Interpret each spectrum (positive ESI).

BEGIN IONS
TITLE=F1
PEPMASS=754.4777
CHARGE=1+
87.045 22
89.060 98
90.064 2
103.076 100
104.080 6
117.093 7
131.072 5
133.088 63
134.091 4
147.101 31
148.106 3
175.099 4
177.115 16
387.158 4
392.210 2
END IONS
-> Likely formula C33H68O17 ([M+NH4]+, ion C33H72NO17+). Likely class: Organooxygen compounds. Confidence 0.94. Retention time: 3.1 min.
Ranked candidates for C33H68O17 [M+NH4]+: COCCOCCOCCOCCOCCOCCOCCOCCOCCOCCOCCOCCOCCOCCOCCOCCO: 48%; not listed: 52%
Peaks: 177.115 C11H15NO+•; 147.101 C7H15O3+; 103.076 C5H11O2+; 89.060 C4H9O2+

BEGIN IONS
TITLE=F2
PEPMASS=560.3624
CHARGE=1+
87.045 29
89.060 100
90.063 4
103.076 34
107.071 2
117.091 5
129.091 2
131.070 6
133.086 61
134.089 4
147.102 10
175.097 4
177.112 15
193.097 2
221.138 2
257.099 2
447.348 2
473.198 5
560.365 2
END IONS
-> Likely formula C25H50O12 ([M+NH4]+, ion C25H54NO12+). Confidence 0.98. Retention time: 3.4 min.
Ranked candidates for C25H50O12 [M+NH4]+: C=CCOCCOCCOCCOCCOCCOCCOCCOCCOCCOCCOCCO: 44%; CC(C)(C)OC(=O)CCOCCOCCOCCOCCOCCOCCOCCOCCOCCO: 5%; C=C(C)OCCOCCOCCOCCOCCOCCOCCOCCOCCOCCOCCO (in silico): 3%; not listed: 48%
Peaks: 560.365 C25H54NO12+ (precursor); 177.112 C8H17O4+; 175.097 C8H15O4+; 147.102 C7H15O3+; 131.070 C6H11O3+; 117.091 C6H13O2+; 103.076 C5H11O2+; 89.060 C4H9O2+; 87.045 C4H7O2+

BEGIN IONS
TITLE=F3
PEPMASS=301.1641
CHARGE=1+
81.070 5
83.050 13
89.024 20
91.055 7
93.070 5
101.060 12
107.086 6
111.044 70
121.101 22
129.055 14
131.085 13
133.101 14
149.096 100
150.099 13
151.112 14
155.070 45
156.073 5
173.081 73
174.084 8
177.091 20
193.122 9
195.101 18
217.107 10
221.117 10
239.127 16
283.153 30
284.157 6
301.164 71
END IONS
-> Ion formula probably C15H25O6+. Confidence 0.60. Retention time: 3.5 min.
Peaks: 301.164 C15H25O6+ (precursor); 283.153 C15H23O5+; 239.127 C13H19O4+; 221.117 C13H17O3+; 217.107 C10H17O5+; 195.101 C11H15O3+; 193.122 C12H17O2+; 173.081 C8H13O4+; 151.112 C10H15O+; 149.096 C10H13O+; 131.085 C10H11+; 129.055 C6H9O3+; 121.101 C9H13+; 111.044 C6H7O2+; 107.086 C8H11+; 101.060 C5H9O2+; 93.070 C7H9+; 91.055 C7H7+; 89.024 C3H5O3+; 83.050 C5H7O+; 81.070 C6H9+

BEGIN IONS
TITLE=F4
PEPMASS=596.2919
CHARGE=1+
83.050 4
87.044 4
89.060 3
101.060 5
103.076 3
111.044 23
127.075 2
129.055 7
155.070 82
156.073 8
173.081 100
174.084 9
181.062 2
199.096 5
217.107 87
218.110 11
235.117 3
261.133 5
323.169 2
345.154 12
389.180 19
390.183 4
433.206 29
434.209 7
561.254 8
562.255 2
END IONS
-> Likely formula C26H42O14 ([M+NH4]+, ion C26H46NO14+). Confidence 0.92. Retention time: 4.1 min.
Ranked candidates for C26H42O14 [M+NH4]+: O=C(O)CCCCC(=O)OCCOCCOC(=O)CCCCC(=O)OCCOCCOC(=O)CCCCC(=O)O (in silico): 19%; not listed: 81%
Peaks: 561.254 C26H41O13+; 433.206 C20H33O10+; 389.180 C18H29O9+; 345.154 C16H25O8+; 261.133 C12H21O6+; 217.107 C10H17O5+; 199.096 C10H15O4+; 173.081 C8H13O4+; 129.055 C6H9O3+; 111.044 C6H7O2+; 101.060 C5H9O2+; 83.050 C5H7O+

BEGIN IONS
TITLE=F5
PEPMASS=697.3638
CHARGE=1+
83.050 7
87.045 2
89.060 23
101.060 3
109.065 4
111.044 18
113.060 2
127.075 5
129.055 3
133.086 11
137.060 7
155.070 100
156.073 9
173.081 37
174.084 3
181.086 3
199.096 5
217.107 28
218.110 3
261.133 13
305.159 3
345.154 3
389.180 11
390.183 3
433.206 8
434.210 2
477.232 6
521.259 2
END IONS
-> The ion is C32H57O16+. This ion alone may not settle the call. Confidence 0.92. Retention time: 4.3 min.
Peaks: 477.232 C22H37O11+; 433.206 C20H33O10+; 389.180 C18H29O9+; 261.133 C12H21O6+; 217.107 C10H17O5+; 199.096 C10H15O4+; 173.081 C8H13O4+; 137.060 C8H9O2+; 127.075 C7H11O2+; 111.044 C6H7O2+; 89.060 C4H9O2+; 83.050 C5H7O+

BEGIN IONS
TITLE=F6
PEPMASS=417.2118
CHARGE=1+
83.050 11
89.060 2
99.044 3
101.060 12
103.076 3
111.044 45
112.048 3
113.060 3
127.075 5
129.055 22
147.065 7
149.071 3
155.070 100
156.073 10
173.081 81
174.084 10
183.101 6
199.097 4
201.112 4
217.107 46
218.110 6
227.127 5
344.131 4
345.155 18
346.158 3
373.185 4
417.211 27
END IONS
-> The ion is C20H33O9+. May be an in-source fragment. Confidence 0.90. Retention time: 5.1 min.
Peaks: 417.211 C20H33O9+ (precursor); 345.155 C16H25O8+; 227.127 C12H19O4+; 217.107 C10H17O5+; 201.112 C10H17O4+; 183.101 C10H15O3+; 173.081 C8H13O4+; 147.065 C6H11O4+; 129.055 C6H9O3+; 127.075 C7H11O2+; 111.044 C6H7O2+; 101.060 C5H9O2+; 83.050 C5H7O+

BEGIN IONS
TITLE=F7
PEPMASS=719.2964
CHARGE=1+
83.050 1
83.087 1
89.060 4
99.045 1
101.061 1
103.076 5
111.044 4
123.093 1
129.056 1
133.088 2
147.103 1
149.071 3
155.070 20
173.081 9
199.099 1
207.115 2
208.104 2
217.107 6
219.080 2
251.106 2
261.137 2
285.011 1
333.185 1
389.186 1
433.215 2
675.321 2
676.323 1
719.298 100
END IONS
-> Ion C34H41FN10O5P+; neutral C34H40FN10O5P, RDBE 20; structure open. Retention time: 5.2 min.
Peaks: 719.298 C34H41FN10O5P+ (precursor); 103.076 C5H11O2+; 83.087 C6H11+; 83.050 C5H7O+

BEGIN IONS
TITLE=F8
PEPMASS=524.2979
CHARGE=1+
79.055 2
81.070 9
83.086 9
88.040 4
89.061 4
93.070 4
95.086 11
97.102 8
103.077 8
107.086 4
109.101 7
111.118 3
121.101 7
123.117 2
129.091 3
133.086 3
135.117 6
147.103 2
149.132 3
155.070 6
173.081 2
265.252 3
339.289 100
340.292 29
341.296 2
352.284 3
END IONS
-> The ion is C24H47NO9P+. Confidence 1.00. Retention time: 6.0 min.
Peaks: 339.289 C21H39O3+; 135.117 C10H15+; 121.101 C9H13+; 109.101 C8H13+; 97.102 C7H13+; 95.086 C7H11+; 83.086 C6H11+; 81.070 C6H9+

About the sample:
Organism: Homo sapiens
MS platform: Q Exactive
Preparation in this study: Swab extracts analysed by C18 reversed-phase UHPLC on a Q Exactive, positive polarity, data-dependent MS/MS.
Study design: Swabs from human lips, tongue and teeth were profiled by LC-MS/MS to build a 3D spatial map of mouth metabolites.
Method: C18 RP-UHPLC, Q Exactive, positive mode
Material: mouth swab
Project: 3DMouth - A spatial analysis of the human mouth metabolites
